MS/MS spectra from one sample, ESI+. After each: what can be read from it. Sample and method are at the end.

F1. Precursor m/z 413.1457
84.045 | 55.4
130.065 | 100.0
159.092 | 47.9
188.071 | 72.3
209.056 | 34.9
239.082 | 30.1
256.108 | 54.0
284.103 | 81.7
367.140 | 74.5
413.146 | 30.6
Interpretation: The ion is C20H21N4O6+. Estimated probability 0.98. Observed at 9.5 min.
Annotated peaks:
- 84.045 C4H6NO+
- 130.065 C9H8N+
- 159.092 C10H11N2+
- 188.071 C11H10NO2+
- 209.056 C9H9N2O4+
- 239.082 C14H11N2O2+
- 256.108 C14H14N3O2+
- 284.103 C15H14N3O3+
- 367.140 C19H19N4O4+
- 413.146 precursor

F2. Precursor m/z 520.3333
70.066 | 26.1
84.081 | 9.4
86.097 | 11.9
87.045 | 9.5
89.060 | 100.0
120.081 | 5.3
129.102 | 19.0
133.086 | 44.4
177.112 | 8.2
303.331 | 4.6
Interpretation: The ion is C22H50NO12+. Estimated probability 0.98. Observed at 9.6 min.
Annotated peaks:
- 87.045 C4H7O2+
- 89.060 C4H9O2+
- 133.086 C6H13O3+
- 177.112 C8H17O4+

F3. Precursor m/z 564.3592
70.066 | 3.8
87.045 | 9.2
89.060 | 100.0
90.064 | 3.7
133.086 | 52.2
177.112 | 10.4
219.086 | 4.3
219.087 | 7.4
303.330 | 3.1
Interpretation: Formula C24H50O13, ion [M+NH4]+. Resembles dodecaethylene glycol (C(COCCOCCOCCOCCOCCOCCOCCO)OCCOCCOCCOCCO) but not peak for peak; possibly an isomer. Observed at 10.1 min.
Annotated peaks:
- 87.045 C4H7O2+
- 89.060 C4H9O2+
- 133.086 C6H13O3+
- 177.112 C8H17O4+

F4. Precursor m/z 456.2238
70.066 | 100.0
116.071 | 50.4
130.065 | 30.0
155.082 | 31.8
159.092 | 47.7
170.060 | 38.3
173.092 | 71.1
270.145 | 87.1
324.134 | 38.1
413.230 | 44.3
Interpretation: Ion C23H30N5O5+, likely [M+H]+ of C23H29N5O5; structure open. Class: Polypeptides. Estimated probability 0.97. Observed at 10.2 min.
Ranked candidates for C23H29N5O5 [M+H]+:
- NC(Cc1c[nH]c2ccccc12)C(=O)N1CCCC1C(=O)NCC(=O)N1CCCC1C(=O)O (in silico) 0.16
- none of these 0.84
Annotated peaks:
- 70.066 C4H8N+
- 116.071 C5H10NO2+
- 130.065 C9H8N+
- 155.082 C7H11N2O2+
- 159.092 C10H11N2+
- 170.060 C11H8NO+
- 173.092 C7H13N2O3+
- 270.145 C12H20N3O4+
- 324.134 C18H18N3O3+

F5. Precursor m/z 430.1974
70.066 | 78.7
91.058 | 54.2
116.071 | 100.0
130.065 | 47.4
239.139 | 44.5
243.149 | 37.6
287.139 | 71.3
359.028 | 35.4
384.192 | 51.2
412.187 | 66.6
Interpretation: Ion C22H28N3O6+, likely [M+H]+ of C22H27N3O6; structure open. Estimated probability 0.92. Observed at 10.5 min.
Annotated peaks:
- 70.066 C4H8N+
- 116.071 C5H10NO2+
- 130.065 C9H8N+
- 239.139 C12H19N2O3+
- 243.149 C15H19N2O+
- 287.139 C16H19N2O3+
- 384.192 C21H26N3O4+
- 412.187 C22H26N3O5+

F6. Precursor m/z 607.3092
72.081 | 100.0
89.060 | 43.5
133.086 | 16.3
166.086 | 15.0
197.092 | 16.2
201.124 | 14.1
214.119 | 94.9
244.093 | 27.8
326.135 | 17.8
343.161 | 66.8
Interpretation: Ion C28H43N6O9+, likely [M+H]+ of C28H42N6O9; structure open. Class: Carboxylic acids and derivatives. Estimated probability 0.99. Observed at 10.7 min.
Ranked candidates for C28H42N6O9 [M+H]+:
- CC(C)C(N)C(=O)NC(CC(N)=O)C(=O)NC(CCC(=O)O)C(=O)NC(C(=O)NC(Cc1ccccc1)C(=O)O)C(C)C (in silico) 0.12
- none of these 0.88
Annotated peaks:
- 72.081 C4H10N+
- 89.060 C4H9O2+
- 133.086 C6H13O3+
- 166.086 C9H12NO2+
- 197.092 C9H13N2O3+
- 201.124 C9H17N2O3+
- 214.119 C9H16N3O3+
- 244.093 C9H14N3O5+
- 326.135 C14H20N3O6+
- 343.161 C14H23N4O6+

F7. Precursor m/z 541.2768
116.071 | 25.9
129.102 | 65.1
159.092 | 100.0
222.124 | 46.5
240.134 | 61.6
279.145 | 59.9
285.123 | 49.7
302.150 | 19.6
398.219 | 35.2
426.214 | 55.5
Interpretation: Ion C27H37N6O6+, likely [M+H]+ of C27H36N6O6; structure open. Estimated probability 0.99. Observed at 11.0 min.
Annotated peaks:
- 116.071 C5H10NO2+
- 129.102 C6H13N2O+
- 159.092 C10H11N2+
- 222.124 C11H16N3O2+
- 240.134 C11H18N3O3+
- 279.145 C13H19N4O3+
- 285.123 C16H17N2O3+
- 302.150 C16H20N3O3+
- 398.219 C21H28N5O3+
- 426.214 C22H28N5O4+

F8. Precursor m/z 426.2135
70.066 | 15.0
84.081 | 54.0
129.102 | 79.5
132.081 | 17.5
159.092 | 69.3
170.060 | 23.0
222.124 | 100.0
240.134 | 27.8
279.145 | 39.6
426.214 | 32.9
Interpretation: The ion is C22H28N5O4+. Estimated probability 1.00. Observed at 11.0 min.
Annotated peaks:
- 70.066 C4H8N+
- 84.081 C5H10N+
- 129.102 C6H13N2O+
- 132.081 C9H10N+
- 159.092 C10H11N2+
- 170.060 C11H8NO+
- 222.124 C11H16N3O2+
- 240.134 C11H18N3O3+
- 279.145 C13H19N4O3+
- 426.214 precursor

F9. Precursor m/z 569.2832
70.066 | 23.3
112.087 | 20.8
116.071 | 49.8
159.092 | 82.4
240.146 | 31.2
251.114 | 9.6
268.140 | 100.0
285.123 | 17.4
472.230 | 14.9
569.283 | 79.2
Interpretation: Ion C27H37N8O6+, likely [M+H]+ of C27H36N8O6; structure open. Estimated probability 0.99. Observed at 11.1 min.
Ranked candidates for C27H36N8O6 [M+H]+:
- N=C(N)NCCCC(NC(=O)C1CCC(=O)N1)C(=O)NC(Cc1c[nH]c2ccccc12)C(=O)N1CCCC1C(=O)O (in silico) 0.21
- none of these 0.79
Annotated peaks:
- 70.066 C4H8N+
- 112.087 C5H10N3+
- 116.071 C5H10NO2+
- 159.092 C10H11N2+
- 240.146 C10H18N5O2+
- 251.114 C11H15N4O3+
- 268.140 C11H18N5O3+
- 285.123 C16H17N2O3+
- 472.230 C22H30N7O5+
- 569.283 precursor

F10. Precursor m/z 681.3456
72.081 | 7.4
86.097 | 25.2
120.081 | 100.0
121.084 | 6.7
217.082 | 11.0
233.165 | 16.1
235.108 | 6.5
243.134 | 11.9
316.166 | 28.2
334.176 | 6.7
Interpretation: The ion is C31H49N6O11+. Class: Polypeptides. Estimated probability 1.00. Observed at 11.2 min.
Annotated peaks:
- 72.081 C4H10N+
- 86.097 C5H12N+
- 120.081 C8H10N+
- 217.082 C8H13N2O5+
- 233.165 C14H21N2O+
- 235.108 C12H15N2O3+
- 243.134 C11H19N2O4+
- 316.166 C17H22N3O3+
- 334.176 C17H24N3O4+

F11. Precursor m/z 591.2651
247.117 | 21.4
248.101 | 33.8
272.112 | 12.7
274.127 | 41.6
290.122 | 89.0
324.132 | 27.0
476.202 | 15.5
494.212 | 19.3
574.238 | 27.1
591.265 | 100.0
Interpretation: Ion C27H36N8NaO6+, likely [M+Na]+ of C27H36N8O6; structure open. Estimated probability 1.00. Observed at 11.2 min.
Ranked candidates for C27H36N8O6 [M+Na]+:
- N=C(N)NCCCC(NC(=O)C1CCC(=O)N1)C(=O)NC(Cc1c[nH]c2ccccc12)C(=O)N1CCCC1C(=O)O (in silico) 0.16
- none of these 0.84
Annotated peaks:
- 248.101 C10H15N3NaO3+
- 290.122 C11H17N5NaO3+
- 324.132 C16H19N3NaO3+
- 476.202 C22H27N7NaO4+
- 494.212 C22H29N7NaO5+
- 574.238 C27H33N7NaO6+
- 591.265 precursor

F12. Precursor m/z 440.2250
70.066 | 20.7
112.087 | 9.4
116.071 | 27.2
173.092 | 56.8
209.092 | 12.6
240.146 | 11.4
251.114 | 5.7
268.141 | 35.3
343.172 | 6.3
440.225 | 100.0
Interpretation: Ion C18H30N7O6+, likely [M+H]+ of C18H29N7O6; structure open. Estimated probability 0.99. Observed at 11.3 min.
Ranked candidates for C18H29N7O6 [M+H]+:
- N=C(N)NCCCC(NC(=O)C1CCC(=O)N1)C(=O)NCC(=O)N1CCCC1C(=O)O (in silico) 0.21
- none of these 0.79
Annotated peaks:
- 70.066 C4H8N+
- 112.087 C5H10N3+
- 116.071 C5H10NO2+
- 173.092 C7H13N2O3+
- 209.092 C10H13N2O3+
- 240.146 C10H18N5O2+
- 251.114 C11H15N4O3+
- 268.141 C11H18N5O3+
- 343.172 C13H23N6O5+
- 440.225 precursor

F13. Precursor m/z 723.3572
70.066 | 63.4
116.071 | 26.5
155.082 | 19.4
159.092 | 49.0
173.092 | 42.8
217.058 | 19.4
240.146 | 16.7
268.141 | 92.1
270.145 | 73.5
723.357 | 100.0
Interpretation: Ion C34H47N10O8+, likely [M+H]+ of C34H46N10O8; structure open. Estimated probability 0.98. Observed at 11.5 min.
Ranked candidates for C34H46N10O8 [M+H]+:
- N=C(N)NCCCC(NC(=O)C1CCC(=O)N1)C(=O)NC(Cc1c[nH]c2ccccc12)C(=O)N1CCCC1C(=O)NCC(=O)N1CCCC1C(=O)O (in silico) 0.20
- none of these 0.80
Annotated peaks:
- 70.066 C4H8N+
- 116.071 C5H10NO2+
- 155.082 C7H11N2O2+
- 159.092 C10H11N2+
- 173.092 C7H13N2O3+
- 240.146 C10H18N5O2+
- 268.141 C11H18N5O3+
- 270.145 C12H20N3O4+
- 723.357 precursor

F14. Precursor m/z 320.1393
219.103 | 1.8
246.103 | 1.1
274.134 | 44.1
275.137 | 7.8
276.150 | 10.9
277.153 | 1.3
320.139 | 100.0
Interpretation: Ion formula probably C19H18N3O2+. Estimated probability 0.61. Observed at 11.5 min.
Annotated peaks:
- 274.134 C18H16N3+
- 276.150 C18H18N3+
- 320.139 precursor

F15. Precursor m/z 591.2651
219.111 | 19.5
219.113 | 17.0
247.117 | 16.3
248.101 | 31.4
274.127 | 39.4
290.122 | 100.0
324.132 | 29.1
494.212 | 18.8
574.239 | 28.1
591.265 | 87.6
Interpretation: Ion C27H36N8NaO6+, likely [M+Na]+ of C27H36N8O6; structure open. Estimated probability 0.98. Observed at 11.6 min.
Ranked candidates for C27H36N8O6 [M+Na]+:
- N=C(N)NCCCC(NC(=O)C1CCC(=O)N1)C(=O)NC(Cc1c[nH]c2ccccc12)C(=O)N1CCCC1C(=O)O (in silico) 0.16
- none of these 0.84
Annotated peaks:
- 219.113 C12H15N2O2+
- 247.117 C10H16N4NaO2+
- 248.101 C10H15N3NaO3+
- 290.122 C11H17N5NaO3+
- 324.132 C16H19N3NaO3+
- 494.212 C22H29N7NaO5+
- 574.239 C27H33N7NaO6+
- 591.265 precursor

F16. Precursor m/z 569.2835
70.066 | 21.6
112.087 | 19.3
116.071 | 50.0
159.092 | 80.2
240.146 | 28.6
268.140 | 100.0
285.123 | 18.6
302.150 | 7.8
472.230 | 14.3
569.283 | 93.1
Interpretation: Ion C27H37N8O6+, likely [M+H]+ of C27H36N8O6; structure open. Class: Polypeptides. Estimated probability 0.99. Observed at 11.6 min.
Ranked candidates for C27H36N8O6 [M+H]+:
- N=C(N)NCCCC(NC(=O)C1CCC(=O)N1)C(=O)NC(Cc1c[nH]c2ccccc12)C(=O)N1CCCC1C(=O)O (in silico) 0.21
- none of these 0.79
Annotated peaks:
- 70.066 C4H8N+
- 112.087 C5H10N3+
- 116.071 C5H10NO2+
- 159.092 C10H11N2+
- 240.146 C10H18N5O2+
- 268.140 C11H18N5O3+
- 285.123 C16H17N2O3+
- 302.150 C16H20N3O3+
- 472.230 C22H30N7O5+
- 569.283 precursor

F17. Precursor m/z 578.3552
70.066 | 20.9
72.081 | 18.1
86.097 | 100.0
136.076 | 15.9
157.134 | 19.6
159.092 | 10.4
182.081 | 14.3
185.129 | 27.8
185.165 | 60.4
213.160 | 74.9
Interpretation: Ion C29H48N5O7+, likely [M+H]+ of C29H47N5O7; structure open. Estimated probability 0.98. Observed at 12.1 min.
Annotated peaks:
- 70.066 C4H8N+
- 72.081 C4H10N+
- 86.097 C5H12N+
- 136.076 C8H10NO+
- 157.134 C8H17N2O+
- 159.092 C10H11N2+
- 182.081 C9H12NO3+
- 185.129 C9H17N2O2+
- 185.165 C10H21N2O+
- 213.160 C11H21N2O2+

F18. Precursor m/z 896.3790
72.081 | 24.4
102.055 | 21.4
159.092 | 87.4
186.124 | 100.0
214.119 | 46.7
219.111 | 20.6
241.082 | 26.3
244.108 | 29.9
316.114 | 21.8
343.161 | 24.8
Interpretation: Ion C41H54N9O14+, likely [M+H]+ of C41H53N9O14; structure open. Estimated probability 0.96. Observed at 12.5 min.
Annotated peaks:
- 72.081 C4H10N+
- 102.055 C4H8NO2+
- 159.092 C10H11N2+
- 186.124 C8H16N3O2+
- 214.119 C9H16N3O3+
- 219.111 C8H11N8+
- 241.082 C10H13N2O5+
- 244.108 C13H14N3O2+
- 316.114 C12H18N3O7+

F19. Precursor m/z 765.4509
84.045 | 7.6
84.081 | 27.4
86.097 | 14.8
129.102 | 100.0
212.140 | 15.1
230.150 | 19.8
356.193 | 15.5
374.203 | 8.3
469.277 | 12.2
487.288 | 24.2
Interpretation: Ion C36H61N8O10+, likely [M+H]+ of C36H60N8O10; structure open. Estimated probability 0.99. Observed at 13.4 min.
Annotated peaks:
- 84.045 C4H6NO+
- 84.081 C5H10N+
- 86.097 C5H12N+
- 129.102 C6H13N2O+
- 212.140 C10H18N3O2+
- 230.150 C10H20N3O3+
- 487.288 C21H39N6O7+

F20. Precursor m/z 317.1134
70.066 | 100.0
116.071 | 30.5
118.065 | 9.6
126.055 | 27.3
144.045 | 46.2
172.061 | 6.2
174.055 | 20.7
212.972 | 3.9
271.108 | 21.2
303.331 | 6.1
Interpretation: Ion C16H17N2O5+, likely [M+H]+ of C16H16N2O5; structure open. Estimated probability 0.99. Observed at 13.8 min.
Ranked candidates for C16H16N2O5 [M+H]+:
- O=C(c1c[nH]c2ccccc12)C(O)C(=O)N1CCCC1C(=O)O (in silico) 0.18
- none of these 0.82
Annotated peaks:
- 70.066 C4H8N+
- 116.071 C5H10NO2+
- 118.065 C8H8N+
- 126.055 C6H8NO2+
- 144.045 C9H6NO+
- 172.061 C7H10NO4+
- 174.055 C10H8NO2+
- 271.108 C15H15N2O3+

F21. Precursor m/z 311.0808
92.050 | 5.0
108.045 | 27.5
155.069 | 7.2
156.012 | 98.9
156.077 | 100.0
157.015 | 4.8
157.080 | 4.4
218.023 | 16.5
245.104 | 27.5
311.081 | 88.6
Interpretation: Level 2: Sulfadimethoxine | C12H14N4O4S | [M+H]+ | c1(S(=O)(=O)Nc2cc(OC)nc(OC)n2)ccc(N)cc1 Alternative with the same formula: Sulfadoxine (COc1ncnc(NS(=O)(=O)c2ccc(N)cc2)c1OC). Observed at 14.7 min.
Annotated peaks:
- 92.050 C6H6N+
- 108.045 C6H6NO+
- 156.012 C6H6NO2S+
- 156.077 C6H10N3O2+
- 218.023 C6H8N3O4S+
- 245.104 C12H13N4O2+
- 311.081 precursor

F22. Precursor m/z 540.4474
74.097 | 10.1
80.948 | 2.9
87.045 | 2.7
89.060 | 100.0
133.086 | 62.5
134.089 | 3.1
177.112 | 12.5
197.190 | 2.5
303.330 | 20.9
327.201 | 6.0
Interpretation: Ion C28H62NO8+, likely [M+NH4]+ of C28H58O8; structure open. Estimated probability 0.92. Observed at 30.4 min.
Ranked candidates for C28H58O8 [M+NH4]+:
- CCCCCCCCCCCCCCOCCOCCOCCOCCOCCOCCOCCO 0.25
- CCCCCCCCCCCCC(C)OCCOCCOCCOCCOCCOCCOCCO (in silico) 0.08
- none of these 0.67
Annotated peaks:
- 327.201 C14H31O8+

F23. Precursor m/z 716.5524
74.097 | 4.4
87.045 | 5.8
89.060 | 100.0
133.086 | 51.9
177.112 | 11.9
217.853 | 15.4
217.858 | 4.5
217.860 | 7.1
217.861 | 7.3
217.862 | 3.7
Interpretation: Ion C36H78NO12+, likely [M+NH4]+ of C36H74O12; structure open. Estimated probability 0.93. Observed at 31.1 min.
Ranked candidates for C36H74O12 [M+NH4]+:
- CCCCCCCCCCCCCCOCCOCCOCCOCCOCCOCCOCCOCCOCCOCCOCCO 0.30
- none of these 0.70
Annotated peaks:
- 87.045 C4H7O2+
- 89.060 C4H9O2+
- 133.086 C6H13O3+
- 177.112 C8H17O4+

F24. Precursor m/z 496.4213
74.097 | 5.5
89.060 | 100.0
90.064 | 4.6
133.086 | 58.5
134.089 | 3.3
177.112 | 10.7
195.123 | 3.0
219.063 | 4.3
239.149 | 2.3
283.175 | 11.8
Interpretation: Ion C26H58NO7+, likely [M+NH4]+ of C26H54O7; structure open. Estimated probability 0.90. Observed at 31.2 min.
Ranked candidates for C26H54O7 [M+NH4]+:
- 3,6,9,12,15,18-Hexaoxadotriacontan-1-ol, CCCCCCCCCCCCCCOCCOCCOCCOCCOCCOCCO 0.30
- CCCCCCCCCCCCC(C)OCCOCCOCCOCCOCCOCCO (in silico) 0.07
- none of these 0.63
Annotated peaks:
- 283.175 C12H27O7+

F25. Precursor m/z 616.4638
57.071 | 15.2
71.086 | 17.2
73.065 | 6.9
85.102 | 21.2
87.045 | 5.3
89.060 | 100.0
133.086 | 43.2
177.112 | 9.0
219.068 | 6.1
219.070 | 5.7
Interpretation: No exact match. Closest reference: Polidocanol, CCCCCCCCCCCCOCCOCCOCCOCCOCCOCCOCCOCCOCCO ([M+NH4]+ 600.4681), shifted by +15.9949 (+O). Ion C30H66NO11+, neutral C30H62O11. Reads as an extra oxygen (hydroxylated or oxidized form). The formula is firmer than the structure. Observed at 31.3 min.
Annotated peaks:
- 57.071 C4H9+
- 71.086 C5H11+
- 73.065 C4H9O+
- 85.102 C6H13+
- 87.045 C4H7O2+
- 89.060 C4H9O2+
- 133.086 C6H13O3+
- 177.112 C8H17O4+

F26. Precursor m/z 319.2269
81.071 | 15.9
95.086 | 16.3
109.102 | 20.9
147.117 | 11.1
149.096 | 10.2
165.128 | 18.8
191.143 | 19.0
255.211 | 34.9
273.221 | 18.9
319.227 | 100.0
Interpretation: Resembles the [M+H-H2O]+ spectrum of 7-hydroxy-1,4a-dimethyl-9-oxo-7-propan-2-yl-2,3,4,4b,5,6,10,10a-octahydrophenanthrene-1-carboxylic acid (CC(C)C1(O)C=C2C(=O)CC3C(C)(C(=O)O)CCCC3(C)C2CC1, m/z 317.2111); the precursor differs by +H2. Ion formula C20H31O3+. The formula is firmer than the structure. Observed at 31.5 min.
Annotated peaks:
- 81.071 C6H9+
- 95.086 C7H11+
- 109.102 C8H13+
- 147.117 C11H15+
- 149.096 C10H13O+
- 165.128 C11H17O+
- 191.143 C13H19O+
- 255.211 C19H27+
- 273.221 C19H29O+
- 319.227 precursor

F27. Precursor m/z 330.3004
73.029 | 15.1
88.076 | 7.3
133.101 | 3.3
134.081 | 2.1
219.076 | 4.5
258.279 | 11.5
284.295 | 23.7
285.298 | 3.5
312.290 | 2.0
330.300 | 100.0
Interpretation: The ion is C19H40NO3+. Estimated probability 0.97. Observed at 31.6 min.
Annotated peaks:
- 73.029 C3H5O2+
- 88.076 C4H10NO+
- 133.101 C10H13+
- 134.081 C5H12NO3+
- 258.279 C16H36NO+
- 284.295 C18H38NO+
- 312.290 C19H38NO2+
- 330.300 precursor

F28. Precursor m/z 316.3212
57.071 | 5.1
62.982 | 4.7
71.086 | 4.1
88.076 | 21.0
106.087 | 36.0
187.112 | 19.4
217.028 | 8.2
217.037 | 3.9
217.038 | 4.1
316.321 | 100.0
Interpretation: The ion is C19H42NO2+. Estimated probability 1.00. Observed at 31.7 min.
Annotated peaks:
- 57.071 C4H9+
- 71.086 C5H11+
- 316.321 precursor

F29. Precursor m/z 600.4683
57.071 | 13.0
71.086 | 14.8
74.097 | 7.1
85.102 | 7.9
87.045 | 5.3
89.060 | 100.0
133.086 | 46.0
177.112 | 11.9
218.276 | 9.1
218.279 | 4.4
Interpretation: The ion is C30H66NO10+. Estimated probability 1.00. Observed at 32.1 min.
Annotated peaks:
- 57.071 C4H9+
- 71.086 C5H11+
- 85.102 C6H13+
- 87.045 C4H7O2+
- 89.060 C4H9O2+
- 133.086 C6H13O3+
- 177.112 C8H17O4+

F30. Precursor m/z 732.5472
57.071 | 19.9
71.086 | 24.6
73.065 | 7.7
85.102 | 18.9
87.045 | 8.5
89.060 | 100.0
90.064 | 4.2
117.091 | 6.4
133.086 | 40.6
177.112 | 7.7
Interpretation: Ion C36H78NO13+, likely [M+NH4]+ of C36H74O13; structure open. Estimated probability 0.98. Observed at 32.2 min.
Ranked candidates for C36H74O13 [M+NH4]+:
- CCCCCCCCCCCCOCCOCCOCCOCCOCCOCCOCCOCCOCCOCCOCCOCCO 0.55
- none of these 0.45
Annotated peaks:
- 57.071 C4H9+
- 71.086 C5H11+
- 73.065 C4H9O+
- 85.102 C6H13+
- 87.045 C4H7O2+
- 89.060 C4H9O2+
- 117.091 C6H13O2+
- 133.086 C6H13O3+
- 177.112 C8H17O4+

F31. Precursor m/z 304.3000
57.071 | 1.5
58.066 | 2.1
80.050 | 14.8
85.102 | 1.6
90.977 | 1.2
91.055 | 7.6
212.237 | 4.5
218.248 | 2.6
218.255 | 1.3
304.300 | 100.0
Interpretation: The ion is C21H38N+. Estimated probability 1.00. Observed at 32.3 min.
Ranked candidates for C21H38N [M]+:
- Cetylpyridinium, CCCCCCCCCCCCCCCC[n+]1ccccc1 0.06
- Benzododecinium, CCCCCCCCCCCC[N+](C)(C)Cc1ccccc1 0.05
- none of these 0.89
Annotated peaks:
- 57.071 C4H9+
- 58.066 C3H8N+
- 80.050 C5H6N+
- 85.102 C6H13+
- 91.055 C7H7+
- 212.237 C14H30N+
- 304.300 precursor

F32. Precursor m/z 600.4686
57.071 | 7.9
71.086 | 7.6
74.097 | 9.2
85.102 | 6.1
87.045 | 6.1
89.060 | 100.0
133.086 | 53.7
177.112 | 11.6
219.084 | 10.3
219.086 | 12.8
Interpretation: The ion is C30H66NO10+. Estimated probability 0.99. Observed at 32.7 min.
Annotated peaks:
- 57.071 C4H9+
- 71.086 C5H11+
- 85.102 C6H13+
- 87.045 C4H7O2+
- 89.060 C4H9O2+
- 133.086 C6H13O3+
- 177.112 C8H17O4+

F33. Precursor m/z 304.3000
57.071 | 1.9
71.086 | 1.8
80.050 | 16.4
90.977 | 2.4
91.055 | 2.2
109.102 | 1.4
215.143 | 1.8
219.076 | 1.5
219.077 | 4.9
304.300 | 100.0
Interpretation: The ion is C21H38N+. Estimated probability 1.00. Observed at 32.8 min.
Annotated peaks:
- 57.071 C4H9+
- 71.086 C5H11+
- 80.050 C5H6N+
- 91.055 C7H7+
- 109.102 C8H13+
- 304.300 precursor

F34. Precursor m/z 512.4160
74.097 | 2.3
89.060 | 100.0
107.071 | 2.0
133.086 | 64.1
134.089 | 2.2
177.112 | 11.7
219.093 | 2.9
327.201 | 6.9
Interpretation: Ion C26H58NO8+, likely [M+NH4]+ of C26H54O8; structure open. Class: Organooxygen compounds. Estimated probability 0.93. Observed at 33.1 min.
Ranked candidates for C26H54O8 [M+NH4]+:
- Dodecylheptaglycol, CCCCCCCCCCCCOCCOCCOCCOCCOCCOCCOCCO 0.16
- CCCCCCCCCCC(C)OCCOCCOCCOCCOCCOCCOCCO (in silico) 0.04
- none of these 0.80
Annotated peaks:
- 89.060 C4H9O2+
- 133.086 C6H13O3+
- 177.112 C8H17O4+
- 327.201 C14H31O8+

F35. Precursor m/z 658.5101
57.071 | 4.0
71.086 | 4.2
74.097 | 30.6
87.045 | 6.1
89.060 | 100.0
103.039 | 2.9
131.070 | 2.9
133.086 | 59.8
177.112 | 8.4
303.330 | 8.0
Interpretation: The ion is C33H72NO11+. Class: Organooxygen compounds. Estimated probability 0.97. Observed at 33.2 min.
Annotated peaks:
- 57.071 C4H9+
- 71.086 C5H11+
- 87.045 C4H7O2+
- 89.060 C4H9O2+
- 133.086 C6H13O3+
- 177.112 C8H17O4+

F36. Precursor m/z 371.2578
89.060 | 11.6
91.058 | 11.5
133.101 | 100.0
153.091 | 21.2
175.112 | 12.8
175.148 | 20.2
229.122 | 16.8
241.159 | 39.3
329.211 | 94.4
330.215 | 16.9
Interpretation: The ion is C24H35O3+. Estimated probability 0.95. Observed at 33.5 min.
Annotated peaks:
- 133.101 C10H13+
- 153.091 C9H13O2+
- 175.112 C12H15O+
- 175.148 C13H19+
- 229.122 C15H17O2+
- 241.159 C17H21O+
- 329.211 C21H29O3+

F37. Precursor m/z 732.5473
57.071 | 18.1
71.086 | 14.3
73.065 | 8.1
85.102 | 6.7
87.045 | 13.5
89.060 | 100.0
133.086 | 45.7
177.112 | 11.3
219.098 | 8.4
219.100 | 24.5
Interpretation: Ion C36H78NO13+, likely [M+NH4]+ of C36H74O13; structure open. Class: Organooxygen compounds. Estimated probability 0.91. Observed at 33.7 min.
Ranked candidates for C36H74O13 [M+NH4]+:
- CCCCCCCCCCCCOCCOCCOCCOCCOCCOCCOCCOCCOCCOCCOCCOCCO 0.43
- CCCCCCCCOCCOCCOCCOCCOCCOCCOCCOCCOCCOCCOCCOCCOCCCC 0.04
- CCCCCCCOCCOCCOCCOCCOCCOCCOCCOCCOCCOCCOCCOCCOCCCCC 0.04
- CCCCCCOCCOCCOCCOCCOCCOCCOCCOCCOCCOCCOCCOCCOCCCCCC 0.03
- none of these 0.46
Annotated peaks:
- 57.071 C4H9+
- 71.086 C5H11+
- 73.065 C4H9O+
- 85.102 C6H13+
- 87.045 C4H7O2+
- 89.060 C4H9O2+
- 133.086 C6H13O3+
- 177.112 C8H17O4+

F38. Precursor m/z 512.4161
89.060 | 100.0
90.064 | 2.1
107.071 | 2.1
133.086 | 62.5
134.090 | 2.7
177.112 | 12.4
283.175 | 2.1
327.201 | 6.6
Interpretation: Ion C26H58NO8+, likely [M+NH4]+ of C26H54O8; structure open. Class: Organooxygen compounds. Estimated probability 0.93. Observed at 33.7 min.
Ranked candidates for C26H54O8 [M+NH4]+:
- Dodecylheptaglycol, CCCCCCCCCCCCOCCOCCOCCOCCOCCOCCOCCO 0.25
- CCCCCCCCCCC(C)OCCOCCOCCOCCOCCOCCOCCO (in silico) 0.04
- none of these 0.71
Annotated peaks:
- 89.060 C4H9O2+
- 133.086 C6H13O3+
- 177.112 C8H17O4+
- 327.201 C14H31O8+

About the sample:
Sample origin: Vipera
Acquired on: Q Exactive HF
Preparation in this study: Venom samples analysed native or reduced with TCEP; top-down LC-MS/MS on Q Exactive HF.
Material: venom
Treatment: native (not reduced)
Data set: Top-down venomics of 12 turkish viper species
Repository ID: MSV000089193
